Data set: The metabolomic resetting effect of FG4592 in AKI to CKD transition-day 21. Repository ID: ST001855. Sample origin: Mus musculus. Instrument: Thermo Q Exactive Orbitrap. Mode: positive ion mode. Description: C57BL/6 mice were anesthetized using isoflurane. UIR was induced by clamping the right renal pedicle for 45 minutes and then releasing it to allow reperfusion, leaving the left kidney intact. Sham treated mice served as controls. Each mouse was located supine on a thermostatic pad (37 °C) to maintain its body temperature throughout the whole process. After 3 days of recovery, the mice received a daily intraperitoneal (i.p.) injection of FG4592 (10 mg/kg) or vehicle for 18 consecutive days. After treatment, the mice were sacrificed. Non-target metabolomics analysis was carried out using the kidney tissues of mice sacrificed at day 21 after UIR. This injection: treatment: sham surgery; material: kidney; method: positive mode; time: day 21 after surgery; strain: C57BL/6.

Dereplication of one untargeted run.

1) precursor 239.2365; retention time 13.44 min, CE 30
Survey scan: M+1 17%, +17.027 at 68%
55.055 9 <C4H7+>
57.071 100 <C4H9+>
67.055 20 <C5H7+>
69.070 14 <C5H9+>
71.086 68 <C5H11+>
81.070 31 <C6H9+>
83.086 20 <C6H11+>
85.102 36 <C6H13+>
95.086 50 <C7H11+>
97.102 11 <C7H13+>
109.101 22 <C8H13+>
123.117 8 <C9H15+>
Result: The ion is C16H31O+.

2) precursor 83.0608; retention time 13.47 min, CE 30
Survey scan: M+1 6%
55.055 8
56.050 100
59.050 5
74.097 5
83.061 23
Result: Not annotated.

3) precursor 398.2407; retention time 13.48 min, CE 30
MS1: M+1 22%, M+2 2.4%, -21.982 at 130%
57.071 2 <C4H9+>
71.086 2 <C5H11+>
81.070 3 <C6H9+>
85.102 2 <C6H13+>
95.086 4 <C7H11+>
109.101 3 <C8H13+>
121.101 2 <C9H13+>
123.117 2 <C9H15+>
135.117 4 <C10H15+>
147.117 7 <C11H15+>
149.132 2 <C11H17+>
161.132 5 <C12H17+>
175.148 3 <C13H19+>
398.241 100 <C21H33N3NaO3+ precursor>
Result: The ion is C21H33N3NaO3+. Another ion of the same compound would help confirm this.

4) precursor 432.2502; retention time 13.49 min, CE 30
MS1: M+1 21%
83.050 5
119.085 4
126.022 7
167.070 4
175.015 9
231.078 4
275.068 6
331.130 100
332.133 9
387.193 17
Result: Not annotated.

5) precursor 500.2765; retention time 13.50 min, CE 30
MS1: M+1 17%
67.055 72 <C5H7+>
79.055 70 <C6H7+>
81.070 87 <C6H9+>
91.055 82 <C7H7+>
93.070 100 <C7H9+>
95.086 93 <C7H11+>
105.070 54 <C8H9+>
107.086 61 <C8H11+>
119.086 68 <C9H11+>
121.101 50 <C9H13+>
129.055 54 <C6H9O3+>
131.085 64 <C10H11+>
145.101 47 <C11H13+>
359.257 81
Result: The ion is C25H43NO7P+. Class: Glycerophospholipids.

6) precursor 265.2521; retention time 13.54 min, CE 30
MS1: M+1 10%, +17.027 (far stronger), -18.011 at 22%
57.071 31 <C4H9+>
67.055 25 <C5H7+>
69.070 67 <C5H9+>
81.070 50 <C6H9+>
83.086 84 <C6H11+>
95.086 69 <C7H11+>
97.101 81 <C7H13+>
109.101 52 <C8H13+>
111.117 46 <C8H15+>
121.101 54 <C9H13+>
135.117 52 <C10H15+>
149.132 35 <C11H17+>
247.241 46
265.252 100 <C18H33O+ precursor>
Result: Ion C18H33O+, likely [M+H-H2O]+ of C18H34O2; structure open. Class: Fatty Acyls.

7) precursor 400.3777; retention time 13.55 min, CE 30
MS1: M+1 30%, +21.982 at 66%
57.071 8 <C4H9+>
71.086 7 <C5H11+>
81.070 3 <C6H9+>
83.086 3 <C6H11+>
85.102 5 <C6H13+>
88.076 7 <C4H10NO+>
95.086 6 <C7H11+>
109.101 3 <C8H13+>
135.080 3 <C9H11O+>
313.273 5 <C19H37O3+ (loss of C5H13N)>
338.341 36 <C22H44NO+ (loss of C2H6O2)>
339.345 6
382.367 3 <C24H48NO2+ (loss of H2O)>
400.378 100 <C24H50NO3+ precursor>
Result: Ion C24H50NO3+, likely [M+H]+ of C24H49NO3; structure open.

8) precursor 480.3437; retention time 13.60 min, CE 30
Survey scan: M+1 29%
60.081 5 <C3H10N+>
86.097 35 <C5H12N+>
104.107 100 <C5H14NO+>
125.000 14 <C2H6O4P+>
181.026 20 <C5H10O5P+>
184.073 36 <C5H15NO4P+>
240.099 18 <C8H19NO5P+>
438.196 21
439.199 20
480.345 31 <C24H51NO6P+ precursor>
Result: Ion C24H51NO6P+, likely [M+H]+ of C24H50NO6P; structure open.

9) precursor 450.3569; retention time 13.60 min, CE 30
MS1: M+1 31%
60.082 26 <C3H10N+>
67.055 16 <C5H7+>
69.071 8 <C5H9+>
81.070 28 <C6H9+>
83.086 8 <C6H11+>
85.029 100 <C4H5O2+>
95.086 28 <C7H11+>
109.101 17 <C8H13+>
123.117 7 <C9H15+>
126.022 7
144.102 5 <C7H14NO2+>
184.073 7
450.358 29 <C27H48NO4+ precursor>
Result: The ion is C27H48NO4+.

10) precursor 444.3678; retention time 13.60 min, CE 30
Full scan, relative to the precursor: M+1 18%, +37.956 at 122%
60.081 13 <C3H10N+>
85.029 100 <C4H5O2+>
145.049 11 <C6H9O4+>
184.073 4
338.348 6
382.368 24 <C24H48NO2+ (loss of CH2O3)>
Result: [M+H]+ of CAR 18:0;O, C25H49NO5 (rule-based lipid annotation).

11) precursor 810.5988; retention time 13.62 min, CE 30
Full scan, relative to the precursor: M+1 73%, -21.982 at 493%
86.097 7 <C5H12N+>
184.073 100 <C5H15NO4P+>
Result: Ion C46H85NO8P+, likely [M+H]+ of C46H84NO8P; structure open.

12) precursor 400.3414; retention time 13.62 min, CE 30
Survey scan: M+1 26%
57.071 7 <C4H9+>
60.082 12 <C3H10N+>
71.086 6 <C5H11+>
85.029 100 <C4H5O2+>
85.102 5 <C6H13+>
95.086 6 <C7H11+>
338.341 8 <C22H44NO+ (loss of CH2O3)>
341.268 5
400.341 15 <C23H46NO4+ precursor>
Result: The ion is C23H46NO4+. Class: Fatty Acyls.

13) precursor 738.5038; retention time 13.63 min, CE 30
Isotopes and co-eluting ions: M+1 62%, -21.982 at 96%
67.055 61 <C5H7+>
69.071 34 <C5H9+>
81.070 100 <C6H9+>
93.070 60 <C7H9+>
95.086 97 <C7H11+>
107.086 47 <C8H11+>
109.101 49 <C8H13+>
118.050 52 <C4H8NO3+>
121.101 53 <C9H13+>
135.117 37 <C10H15+>
184.073 88 <C5H15NO4P+>
474.379 45
478.329 79 <C24H49NO6P+>
597.487 70
Result: The ion is C41H73NO8P+. Class: Glycerophospholipids.

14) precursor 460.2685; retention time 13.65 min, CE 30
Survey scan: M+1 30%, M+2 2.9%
69.034 4 <C4H5O+>
119.086 100 <C9H11+>
120.089 5
129.055 5 <C6H9O3+>
135.080 31 <C9H11O+>
Result: Level 4: C26H38NO6+.

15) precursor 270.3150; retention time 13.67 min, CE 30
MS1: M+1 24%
57.070 1 <C4H9+>
71.086 1 <C5H11+>
215.106 1
270.315 100 <C18H40N+ precursor>
Result: The ion is C18H40N+.

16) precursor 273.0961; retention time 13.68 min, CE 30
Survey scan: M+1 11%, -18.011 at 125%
55.055 6 <C4H7+>
57.071 6 <C4H9+>
62.061 7
69.034 14 <C4H5O+>
81.034 7 <C5H5O+>
83.050 100 <C5H7O+>
85.029 14 <C4H5O2+>
97.029 8 <C5H5O2+>
99.044 10 <C5H7O2+>
109.029 8 <C6H5O2+>
111.044 44 <C6H7O2+>
127.039 14 <C6H7O3+>
155.975 9
156.042 48 <C7H8O4+•>
Result: The ion is C12H17O7+.

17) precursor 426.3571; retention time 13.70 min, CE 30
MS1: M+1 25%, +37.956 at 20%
60.082 15 <C3H10N+>
85.029 100 <C4H5O2+>
426.357 21 <C25H48NO4+ precursor>
Result: The ion is C25H48NO4+.

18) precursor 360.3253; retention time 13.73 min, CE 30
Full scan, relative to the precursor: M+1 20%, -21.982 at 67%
57.071 10 <C4H9+>
67.055 5 <C5H7+>
69.070 4 <C5H9+>
71.086 5 <C5H11+>
81.070 8 <C6H9+>
85.102 5 <C6H13+>
95.086 7 <C7H11+>
105.070 78 <C8H9+>
122.097 100 <C8H12N+>
123.100 7
360.324 44 <C24H42NO+ precursor>
Result: Ion C24H42NO+, likely [M+H]+ of C24H41NO; structure open.
Possible structures for C24H41NO [M+H]+ (probability): C16 0 N-Acyl 2-phenylethylamine, CCCCCCCCCCCCCCCC(=O)NCCc1ccccc1: 30%; other: 70%

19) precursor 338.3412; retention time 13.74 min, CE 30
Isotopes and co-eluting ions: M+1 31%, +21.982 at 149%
58.066 4 <C3H8N+>
69.070 7 <C5H9+>
81.070 5 <C6H9+>
83.086 6 <C6H11+>
95.086 6 <C7H11+>
97.101 6 <C7H13+>
109.101 4 <C8H13+>
298.310 100 <C19H40NO+ (loss of C3H4)>
338.341 19 <C22H44NO+ precursor>
Result: The ion is C22H44NO+.

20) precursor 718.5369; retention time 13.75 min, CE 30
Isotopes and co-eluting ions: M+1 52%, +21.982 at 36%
57.071 24 <C4H9+>
67.055 14 <C5H7+>
69.071 21 <C5H9+>
71.086 27 <C5H11+>
81.070 30 <C6H9+>
83.086 31 <C6H11+>
85.102 16 <C6H13+>
95.086 45 <C7H11+>
97.101 24 <C7H13+>
109.101 28 <C8H13+>
121.101 14 <C9H13+>
184.073 100 <C5H15NO4P+>
577.518 72
578.524 13
Result: The ion is C39H77NO8P+.
